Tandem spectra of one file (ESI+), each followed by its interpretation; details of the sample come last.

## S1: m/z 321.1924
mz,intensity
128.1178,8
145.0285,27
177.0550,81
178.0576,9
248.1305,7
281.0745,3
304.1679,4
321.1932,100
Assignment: Likely formula C16H24N4O3 ([M+H]+, ion C16H25N4O3+). Class: Cinnamic acids and derivatives. Confidence 0.98. Elutes at 1.5 min.
Fragment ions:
128.1178 C6H14N3+
145.0285 C9H5O2+
177.0550 C10H9O3+
321.1932 C16H25N4O3+ (precursor)
Structure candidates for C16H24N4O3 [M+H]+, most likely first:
CN=C(N)NCCCCNC(=O)C=Cc1ccc(O)c(OC)c1 (in silico): 0.20
not listed: 0.80

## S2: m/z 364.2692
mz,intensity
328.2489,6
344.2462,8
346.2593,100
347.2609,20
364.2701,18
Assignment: Likely formula C18H37NO6 ([M+H]+, ion C18H38NO6+). Confidence 0.97. Elutes at 1.6 min.
Fragment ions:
328.2489 C18H34NO4+ loss of 2 H2O
346.2593 C18H36NO5+ loss of H2O
364.2701 C18H38NO6+ (precursor)
Structure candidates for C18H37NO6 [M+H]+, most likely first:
OCCCC(O)CCCCCCCCC(O)C1NC(CO)C(O)C1O: 0.11
OCCCC(O)C(O)CCCCCCCCC1NC(CO)C(O)C1O: 0.04
OCCCCC(O)CCCCCCCC(O)C1NC(CO)C(O)C1O (in silico): 0.04
not listed: 0.81

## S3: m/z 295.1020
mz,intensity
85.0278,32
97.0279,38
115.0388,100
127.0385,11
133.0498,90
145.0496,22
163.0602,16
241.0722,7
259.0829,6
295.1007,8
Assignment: Ion formula C11H19O9+; adduct and structure open. Confidence 1.00. Elutes at 1.7 min.
Fragment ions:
85.0278 C4H5O2+
97.0279 C5H5O2+
115.0388 C5H7O3+
127.0385 C6H7O3+
133.0498 C5H9O4+
145.0496 C6H9O4+
163.0602 C6H11O5+
295.1007 C11H19O9+ (precursor)

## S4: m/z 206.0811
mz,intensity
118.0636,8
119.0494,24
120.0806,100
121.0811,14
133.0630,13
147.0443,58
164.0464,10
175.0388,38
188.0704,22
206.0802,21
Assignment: Ion formula C11H12NO3+; adduct and structure open. Possibly formed in the source. Confidence 1.00. Elutes at 1.9 min.
Fragment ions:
119.0494 C8H7O+ loss of C3H5NO2
120.0806 C8H10N+ loss of C3H2O3
147.0443 C9H7O2+ loss of C2H5NO
175.0388 C10H7O3+ loss of CH5N
188.0704 C11H10NO2+ loss of H2O
206.0802 C11H12NO3+ (precursor)

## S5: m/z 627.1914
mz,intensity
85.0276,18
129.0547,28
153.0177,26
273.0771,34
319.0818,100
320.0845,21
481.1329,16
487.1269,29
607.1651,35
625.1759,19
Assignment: Likely formula C28H34O16 ([M+H]+, ion C28H35O16+). Class: Flavonoids. Confidence 0.97. Elutes at 1.9 min.
Fragment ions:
85.0276 C4H5O2+
129.0547 C6H9O3+
153.0177 C7H5O4+
319.0818 C16H15O7+
481.1329 C22H25O12+
487.1269 C17H27O16+
Structure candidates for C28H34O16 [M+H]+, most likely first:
COc1cc(C2Oc3cc(O)cc(O)c3C(=O)C2OC2OC(COC3OC(C)C(O)C(O)C3O)C(O)C(O)C2O)ccc1O: 0.20
COc1ccc(C2Oc3cc(OC4OC(CO)C(O)C(O)C4OC4OC(C)C(O)C(O)C4O)cc(O)c3C(=O)C2O)cc1O: 0.09
not listed: 0.71

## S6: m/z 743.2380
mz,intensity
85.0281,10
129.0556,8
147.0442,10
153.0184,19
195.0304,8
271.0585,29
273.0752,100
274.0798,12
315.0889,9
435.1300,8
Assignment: Likely formula C33H42O19 ([M+H]+, ion C33H43O19+). Class: Flavonoids. Confidence 0.95. Elutes at 1.9 min.
Fragment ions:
85.0281 C4H5O2+
147.0442 C9H7O2+
153.0184 C7H5O4+
273.0752 C15H13O5+
435.1300 C21H23O10+

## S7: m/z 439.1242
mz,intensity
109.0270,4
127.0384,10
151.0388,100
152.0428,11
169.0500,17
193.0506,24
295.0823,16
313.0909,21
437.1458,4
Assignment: Likely formula C20H22O11 ([M+H]+, ion C20H23O11+). Confidence 0.95. Elutes at 2.0 min.
Fragment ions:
127.0384 C6H7O3+
151.0388 C8H7O3+
169.0500 C8H9O4+
313.0909 C14H17O8+
Structure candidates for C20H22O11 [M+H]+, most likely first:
COc1cc(C(=O)OCC2OC(Oc3cc(O)cc(O)c3)C(O)C(O)C2O)ccc1O: 0.24
COc1cc(C(=O)OCC2OC(Oc3c(C)occc3=O)C(O)C(O)C2O)ccc1O (in silico): 0.15
not listed: 0.61

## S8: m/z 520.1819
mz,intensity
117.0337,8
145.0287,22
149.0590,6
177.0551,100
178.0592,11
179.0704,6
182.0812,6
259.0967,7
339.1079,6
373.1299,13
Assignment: Likely formula C25H29NO11 ([M+H]+, ion C25H30NO11+). Class: Carboxylic acids and derivatives. Confidence 0.94. Elutes at 2.1 min.
Fragment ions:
117.0337 C8H5O+
145.0287 C9H5O2+
149.0590 C9H9O2+
177.0551 C10H9O3+
179.0704 C10H11O3+
182.0812 C9H12NO3+
259.0967 C15H15O4+
339.1079 C16H19O8+
373.1299 C23H19NO4+•
Structure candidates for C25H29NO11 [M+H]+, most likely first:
COc1cc(C(O)C(CO)Oc2ccc(C=CC(=O)NC(CCC(=O)O)C(=O)O)cc2OC)ccc1O (in silico): 0.21
not listed: 0.79

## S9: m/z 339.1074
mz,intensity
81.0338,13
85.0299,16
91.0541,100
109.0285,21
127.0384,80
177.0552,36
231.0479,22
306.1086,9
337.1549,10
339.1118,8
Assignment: Ion formula C16H19O8+; adduct and structure open. Confidence 0.95. Elutes at 2.1 min.
Fragment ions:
81.0338 C5H5O+
91.0541 C7H7+
109.0285 C6H5O2+
127.0384 C6H7O3+
177.0552 C10H9O3+

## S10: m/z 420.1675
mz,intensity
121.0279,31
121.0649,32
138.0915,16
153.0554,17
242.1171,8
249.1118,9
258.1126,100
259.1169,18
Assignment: Likely formula C21H25NO8 ([M+H]+, ion C21H26NO8+). Class: Organooxygen compounds. Confidence 0.96. Elutes at 2.1 min.
Fragment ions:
121.0279 C7H5O2+
121.0649 C8H9O+
138.0915 C8H12NO+
153.0554 C8H9O3+
242.1171 C15H16NO2+
249.1118 C14H17O4+
258.1126 C15H16NO3+
Structure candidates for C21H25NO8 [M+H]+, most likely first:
O=C(NCCc1ccc(O)cc1)c1ccccc1OC1OC(CO)C(O)C(O)C1O (in silico): 0.14
O=C(NCCc1ccc(OC2OC(CO)C(O)C(O)C2O)cc1)c1ccc(O)cc1 (in silico): 0.04
O=C(NCCc1ccc(O)cc1)c1ccc(OC2OC(CO)C(O)C(O)C2O)cc1 (in silico): 0.03
not listed: 0.79

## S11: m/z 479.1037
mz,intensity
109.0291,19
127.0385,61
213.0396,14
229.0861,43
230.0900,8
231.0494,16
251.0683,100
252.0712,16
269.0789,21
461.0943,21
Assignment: Formula only (level 4): ion C18H14F3N8O5+; adduct uncertain. Elutes at 2.3 min.
Fragment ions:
127.0385 C6H7O3+
461.0943 C18H12F3N8O4+ loss of H2O

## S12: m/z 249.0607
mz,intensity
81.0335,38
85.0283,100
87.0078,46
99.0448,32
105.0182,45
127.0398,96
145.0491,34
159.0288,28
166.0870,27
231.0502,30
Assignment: Ion formula C9H13O8+; adduct and structure open. Confidence 0.98. Elutes at 2.4 min.
Fragment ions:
81.0335 C5H5O+
85.0283 C4H5O2+
87.0078 C3H3O3+
99.0448 C5H7O2+
105.0182 C3H5O4+
127.0398 C6H7O3+
145.0491 C6H9O4+
159.0288 C6H7O5+ loss of C3H6O3
231.0502 C9H11O7+ loss of H2O

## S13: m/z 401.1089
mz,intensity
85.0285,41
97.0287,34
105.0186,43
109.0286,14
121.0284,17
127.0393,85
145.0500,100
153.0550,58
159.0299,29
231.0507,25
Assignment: Likely formula C17H20O11 ([M+H]+, ion C17H21O11+). Class: Organooxygen compounds. Confidence 1.00. Elutes at 2.4 min.
Fragment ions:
85.0285 C4H5O2+
97.0287 C5H5O2+
105.0186 C3H5O4+
109.0286 C6H5O2+
121.0284 C7H5O2+
127.0393 C6H7O3+
145.0500 C6H9O4+
153.0550 C8H9O3+
231.0507 C9H11O7+
Structure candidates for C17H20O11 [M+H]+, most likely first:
COC(=O)c1ccccc1OC1OC(COC(=O)CC(=O)O)C(O)C(O)C1O (in silico): 0.18
not listed: 0.82

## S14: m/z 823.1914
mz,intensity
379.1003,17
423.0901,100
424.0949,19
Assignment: Ion formula C34H40NaO22+; adduct and structure open. Confidence 0.96. Elutes at 2.4 min.

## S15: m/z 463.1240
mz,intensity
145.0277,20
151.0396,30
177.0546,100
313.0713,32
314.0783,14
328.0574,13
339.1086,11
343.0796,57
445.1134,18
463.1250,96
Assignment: Ion formula C22H23O11+; adduct and structure open. Class: Flavonoids. Confidence 1.00. Elutes at 2.5 min.
Fragment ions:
145.0277 C9H5O2+
151.0396 C8H7O3+
177.0546 C10H9O3+
313.0713 C17H13O6+
314.0783 C17H14O6+•
328.0574 C17H12O7+•
339.1086 C16H19O8+
343.0796 C18H15O7+
445.1134 C22H21O10+ loss of H2O
463.1250 C22H23O11+ (precursor)

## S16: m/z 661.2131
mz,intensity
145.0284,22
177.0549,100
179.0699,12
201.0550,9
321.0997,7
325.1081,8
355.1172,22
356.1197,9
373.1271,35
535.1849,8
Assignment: Ion formula C32H37O15+; adduct and structure open. Confidence 0.98. Elutes at 2.6 min.
Fragment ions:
145.0284 C9H5O2+
177.0549 C10H9O3+
179.0699 C10H11O3+
201.0550 C12H9O3+
325.1081 C19H17O5+
355.1172 C20H19O6+
373.1271 C20H21O7+

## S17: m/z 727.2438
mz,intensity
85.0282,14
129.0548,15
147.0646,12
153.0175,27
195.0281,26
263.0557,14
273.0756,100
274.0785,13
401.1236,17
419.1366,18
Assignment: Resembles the [M+H]+ spectrum of Theaflavanoside II (CC1OC(OC2C(Oc3cc(O)c4c(c3)OC(c3ccc(O)cc3)CC4=O)OC(COC3OCC(O)C(O)C3O)C(O)C2O)C(O)C(O)C1O, m/z 713.2287); the precursor differs by +CH2. Formula C33H42O18, [M+H]+. The link is tentative. Elutes at 2.7 min.
Fragment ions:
85.0282 C4H5O2+
129.0548 C6H9O3+
147.0646 C6H11O4+
153.0175 C7H5O4+
195.0281 C9H7O5+
273.0756 C15H13O5+
401.1236 C21H21O8+

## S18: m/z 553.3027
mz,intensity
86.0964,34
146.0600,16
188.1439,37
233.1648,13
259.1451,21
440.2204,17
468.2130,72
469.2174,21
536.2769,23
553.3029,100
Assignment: Likely formula C30H40N4O6 ([M+H]+, ion C30H41N4O6+). Confidence 0.92. Elutes at 2.7 min.
Fragment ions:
86.0964 C5H12N+
146.0600 C9H8NO+
188.1439 C13H18N+
233.1648 C14H21N2O+
440.2204 C29H30NO3+
468.2130 C25H30N3O6+ loss of C5H11N
536.2769 C30H38N3O6+ loss of NH3
553.3029 C30H41N4O6+ (precursor)

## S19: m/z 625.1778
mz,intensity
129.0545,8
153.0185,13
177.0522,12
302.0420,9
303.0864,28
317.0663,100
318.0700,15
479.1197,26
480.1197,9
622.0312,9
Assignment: Ion formula C28H33O16+; adduct and structure open. Class: Flavonoids. Confidence 1.00. Elutes at 2.8 min.
Fragment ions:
129.0545 C6H9O3+
153.0185 C7H5O4+
303.0864 C16H15O6+
317.0663 C16H13O7+
479.1197 C22H23O12+

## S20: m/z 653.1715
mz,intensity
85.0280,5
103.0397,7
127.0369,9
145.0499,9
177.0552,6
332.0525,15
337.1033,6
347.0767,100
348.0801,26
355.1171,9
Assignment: Likely formula C29H32O17 ([M+H]+, ion C29H33O17+). Confidence 0.95. Elutes at 3.0 min.
Fragment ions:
85.0280 C4H5O2+
103.0397 C4H7O3+
145.0499 C6H9O4+
177.0552 C10H9O3+
332.0525 C16H12O8+•
347.0767 C17H15O8+
355.1171 C20H19O6+
Structure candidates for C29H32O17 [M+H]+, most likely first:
COc1cc(-c2oc3c(OC)c(O)cc(O)c3c(=O)c2OC2OC(COC(=O)CC(C)(O)CC(=O)O)C(O)C(O)C2O)ccc1O: 0.29
COc1cc(-c2oc3cc(O)c(OC)c(O)c3c(=O)c2OC2OC(COC(=O)CC(C)(O)CC(=O)O)C(O)C(O)C2O)ccc1O (in silico): 0.07
not listed: 0.64

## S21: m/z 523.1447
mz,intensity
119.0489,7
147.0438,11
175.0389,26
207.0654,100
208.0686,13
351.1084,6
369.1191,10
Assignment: Likely formula C24H26O13 ([M+H]+, ion C24H27O13+). Class: Organooxygen compounds. Confidence 0.99. Elutes at 3.0 min.
Fragment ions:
119.0489 C8H7O+
147.0438 C9H7O2+
175.0389 C10H7O3+
207.0654 C11H11O4+
351.1084 C17H19O8+
369.1191 C17H21O9+

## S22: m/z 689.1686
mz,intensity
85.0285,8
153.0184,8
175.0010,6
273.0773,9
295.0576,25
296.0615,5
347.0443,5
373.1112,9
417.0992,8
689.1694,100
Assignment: Likely formula C30H34O17 ([M+Na]+, ion C30H34NaO17+). Class: Flavonoids. Confidence 0.97. Elutes at 3.1 min.
Fragment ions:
85.0285 C4H5O2+
153.0184 C7H5O4+
175.0010 C7H4NaO4+
295.0576 C15H12NaO5+
417.0992 C15H22NaO12+
689.1694 C30H34NaO17+ (precursor)
Structure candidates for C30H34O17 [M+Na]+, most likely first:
6''-O-Malonylnaringin, CC1OC(OC2C(Oc3cc(O)c4c(c3)OC(c3ccc(O)cc3)CC4=O)OC(COC(=O)CC(=O)O)C(O)C2O)C(O)C(O)C1O: 0.44
not listed: 0.56

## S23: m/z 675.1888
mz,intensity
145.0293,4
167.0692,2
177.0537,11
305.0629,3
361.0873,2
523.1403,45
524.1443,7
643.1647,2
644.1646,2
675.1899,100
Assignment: Ion formula C30H36NaO16+; adduct and structure open. Confidence 0.91. Elutes at 3.1 min.
Fragment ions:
167.0692 C9H11O3+
177.0537 C10H9O3+
305.0629 C13H14NaO7+
361.0873 C16H18NaO8+
523.1403 C22H28NaO13+
643.1647 C29H32NaO15+ loss of CH4O
675.1899 C30H36NaO16+ (precursor)

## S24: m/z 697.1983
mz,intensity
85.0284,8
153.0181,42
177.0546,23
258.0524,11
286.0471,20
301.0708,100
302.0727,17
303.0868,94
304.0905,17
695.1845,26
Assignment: Likely formula C31H36O18 ([M+H]+, ion C31H37O18+). Class: Flavonoids. Confidence 0.96. Elutes at 3.2 min.
Fragment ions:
85.0284 C4H5O2+
153.0181 C7H5O4+
177.0546 C10H9O3+
258.0524 C14H10O5+•
286.0471 C15H10O6+•
301.0708 C16H13O6+
303.0868 C16H15O6+
Structure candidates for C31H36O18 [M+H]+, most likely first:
COc1ccc(C2CC(=O)c3c(O)cc(OC4OC(COC(=O)CC(=O)O)C(O)C(O)C4OC4OC(C)C(O)C(O)C4O)cc3O2)cc1O (in silico): 0.15
COc1cc(C2CC(=O)c3c(O)cc(OC4OC(COC(=O)CC(=O)O)C(O)C(O)C4OC4OC(C)C(O)C(O)C4O)cc3O2)ccc1O (in silico): 0.04
not listed: 0.81

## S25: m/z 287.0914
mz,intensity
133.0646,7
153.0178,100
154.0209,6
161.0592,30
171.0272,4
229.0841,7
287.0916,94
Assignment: Putatively isosakuranetin (C16H14O5, [M+H]+): COc1ccc(C2CC(=O)c3c(O)cc(O)cc3O2)cc1. Compound class: Flavonoids. Elutes at 3.5 min.
Fragment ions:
133.0646 C9H9O+
153.0178 C7H5O4+
161.0592 C10H9O2+
287.0916 C16H15O5+ (precursor)

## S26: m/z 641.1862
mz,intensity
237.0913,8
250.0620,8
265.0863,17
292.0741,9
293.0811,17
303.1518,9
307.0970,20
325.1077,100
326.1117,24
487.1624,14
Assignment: Ion formula C32H33O14+; adduct and structure open. Confidence 0.91. Elutes at 3.7 min.
Fragment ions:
237.0913 C16H13O2+
265.0863 C17H13O3+
293.0811 C18H13O4+
307.0970 C19H15O4+
325.1077 C19H17O5+

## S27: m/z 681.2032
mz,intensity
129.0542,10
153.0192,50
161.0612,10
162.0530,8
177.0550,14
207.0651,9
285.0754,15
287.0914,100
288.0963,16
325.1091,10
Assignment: Ion formula C31H37O17+; adduct and structure open. Confidence 0.95. Elutes at 3.9 min.
Fragment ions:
129.0542 C6H9O3+
177.0550 C10H9O3+
207.0651 C11H11O4+
285.0754 C16H13O5+
287.0914 C16H15O5+

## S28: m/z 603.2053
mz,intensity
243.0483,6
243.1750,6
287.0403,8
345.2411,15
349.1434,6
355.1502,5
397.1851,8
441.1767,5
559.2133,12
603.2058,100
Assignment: Likely formula C28H36O13 ([M+Na]+, ion C28H36NaO13+). Confidence 0.91. Elutes at 4.0 min.
Fragment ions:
243.0483 C8H12NaO7+
243.1750 C17H23O+
287.0403 C11H11O9+
349.1434 C22H21O4+
355.1502 C19H24NaO5+
397.1851 C20H29O8+
441.1767 C21H29O10+
559.2133 C27H36NaO11+ loss of CO2
603.2058 C28H36NaO13+ (precursor)

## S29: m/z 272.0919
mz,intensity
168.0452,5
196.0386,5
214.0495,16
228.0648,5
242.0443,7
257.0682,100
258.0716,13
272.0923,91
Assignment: Likely formula C15H13NO4 ([M+H]+, ion C15H14NO4+). Confidence 0.99. Elutes at 4.3 min.
Fragment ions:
168.0452 C11H6NO+
214.0495 C12H8NO3+ loss of C3H6O
228.0648 C13H10NO3+ loss of C2H4O
242.0443 C13H8NO4+ loss of C2H6
257.0682 C14H11NO4+•
272.0923 C15H14NO4+ (precursor)

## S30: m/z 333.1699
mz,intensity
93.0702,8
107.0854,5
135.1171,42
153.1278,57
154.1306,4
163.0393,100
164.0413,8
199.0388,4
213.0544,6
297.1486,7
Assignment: Ion formula C19H25O5+; adduct and structure open. Confidence 1.00. Elutes at 4.4 min.
Fragment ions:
93.0702 C7H9+
107.0854 C8H11+
135.1171 C10H15+
153.1278 C10H17O+
163.0393 C9H7O3+
297.1486 C19H21O3+ loss of 2 H2O

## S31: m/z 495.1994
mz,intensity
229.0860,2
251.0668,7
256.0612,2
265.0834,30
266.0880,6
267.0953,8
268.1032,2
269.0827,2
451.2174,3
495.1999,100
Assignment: Ion formula C26H32NaO8+; adduct and structure open. Confidence 0.90. Elutes at 4.6 min.
Fragment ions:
229.0860 C14H13O3+
251.0668 C14H12NaO3+
265.0834 C15H14NaO3+
495.1999 C26H32NaO8+ (precursor)

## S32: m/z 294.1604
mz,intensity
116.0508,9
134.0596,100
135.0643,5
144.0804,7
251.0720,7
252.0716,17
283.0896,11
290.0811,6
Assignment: Likely formula C18H19N3O ([M+H]+, ion C18H20N3O+). Confidence 0.93. Elutes at 5.2 min.
Fragment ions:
134.0596 C8H8NO+
144.0804 C10H10N+
Structure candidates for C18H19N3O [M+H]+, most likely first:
N-[2-(1H-indol-3-yl)ethyl]-2-(methylamino)benzamide, CNc1ccccc1C(=O)NCCc1c[nH]c2ccccc12: 0.31
2-(2-aminophenyl)-N-[2-(1H-indol-3-yl)ethyl]acetamide, Nc1ccccc1CC(=O)NCCc1c[nH]c2ccccc12 (in silico): 0.04
not listed: 0.65

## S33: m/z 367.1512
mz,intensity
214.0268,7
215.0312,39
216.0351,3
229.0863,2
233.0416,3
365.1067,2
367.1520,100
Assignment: Likely formula C20H24O5 ([M+Na]+, ion C20H24NaO5+). Class: Coumarins and derivatives. Confidence 0.95. Elutes at 5.6 min.
Fragment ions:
215.0312 C10H8NaO4+
229.0863 C14H13O3+
233.0416 C10H10NaO5+
367.1520 C20H24NaO5+ (precursor)
Structure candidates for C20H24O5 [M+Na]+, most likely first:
COc1cc2ccc(=O)oc2cc1OCC=C(C)CCC=C(C)CO: 0.08
C=C(C)C(O)CCC(C)=CCOc1cc2oc(=O)ccc2cc1OC: 0.04
COc1c(OCC=C(C)CCC2OC2(C)C)ccc2ccc(=O)oc12: 0.03
not listed: 0.85

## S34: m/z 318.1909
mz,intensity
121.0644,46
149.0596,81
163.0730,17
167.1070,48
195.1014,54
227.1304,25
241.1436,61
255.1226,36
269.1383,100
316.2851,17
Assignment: Ion formula C15H28NO6+; adduct and structure open. Class: Carboxylic acids and derivatives. Confidence 0.99. Elutes at 5.8 min.
Fragment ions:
121.0644 C8H9O+
149.0596 C9H9O2+
167.1070 C10H15O2+
227.1304 C15H17NO+•
241.1436 C13H21O4+ loss of C2H7NO2
255.1226 C13H19O5+ loss of C2H9NO
269.1383 C14H21O5+ loss of CH7NO

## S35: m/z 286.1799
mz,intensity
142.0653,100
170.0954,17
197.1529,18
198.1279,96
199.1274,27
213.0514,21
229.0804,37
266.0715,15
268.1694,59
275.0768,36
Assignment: Ion formula C18H24NO2+; adduct and structure open. Confidence 0.93. Elutes at 5.9 min.
Fragment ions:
142.0653 C10H8N+
170.0954 C12H12N+
197.1529 C12H21O2+ loss of C6H3N
198.1279 C14H16N+ loss of C4H8O2
268.1694 C18H22NO+ loss of H2O

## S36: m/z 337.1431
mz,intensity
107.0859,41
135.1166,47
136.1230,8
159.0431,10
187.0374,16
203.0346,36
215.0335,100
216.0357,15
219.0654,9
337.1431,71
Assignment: Ion formula C21H21O4+; adduct and structure open. Confidence 1.00. Elutes at 6.6 min.
Fragment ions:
107.0859 C8H11+
135.1166 C10H15+
159.0431 C10H7O2+
203.0346 C11H7O4+
215.0335 C12H7O4+
219.0654 C12H11O4+
337.1431 C21H21O4+ (precursor)

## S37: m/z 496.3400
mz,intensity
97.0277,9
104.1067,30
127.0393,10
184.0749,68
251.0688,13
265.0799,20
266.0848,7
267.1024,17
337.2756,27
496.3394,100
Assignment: Ion formula C24H51NO7P+; adduct and structure open. Confidence 0.99. Elutes at 7.3 min.
Fragment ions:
97.0277 C5H5O2+
104.1067 C5H14NO+
127.0393 C6H7O3+
184.0749 C12H10NO+
496.3394 C24H51NO7P+ (precursor)

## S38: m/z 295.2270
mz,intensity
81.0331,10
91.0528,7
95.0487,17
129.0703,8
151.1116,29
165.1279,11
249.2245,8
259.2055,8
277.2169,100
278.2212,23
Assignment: Ion formula C18H31O3+; adduct and structure open. Confidence 1.00. Elutes at 7.5 min.
Fragment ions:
81.0331 C5H5O+
95.0487 C6H7O+
129.0703 C10H9+
151.1116 C10H15O+
165.1279 C11H17O+
259.2055 C18H27O+ loss of 2 H2O
277.2169 C18H29O2+ loss of H2O

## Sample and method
Sample origin: Citrus sinensis
Instrument: maXis 4G
Preparation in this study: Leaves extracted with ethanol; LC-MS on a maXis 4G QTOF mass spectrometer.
Method: maXis 4G LC-MS
Extract: ethanol
Material: leaf
Data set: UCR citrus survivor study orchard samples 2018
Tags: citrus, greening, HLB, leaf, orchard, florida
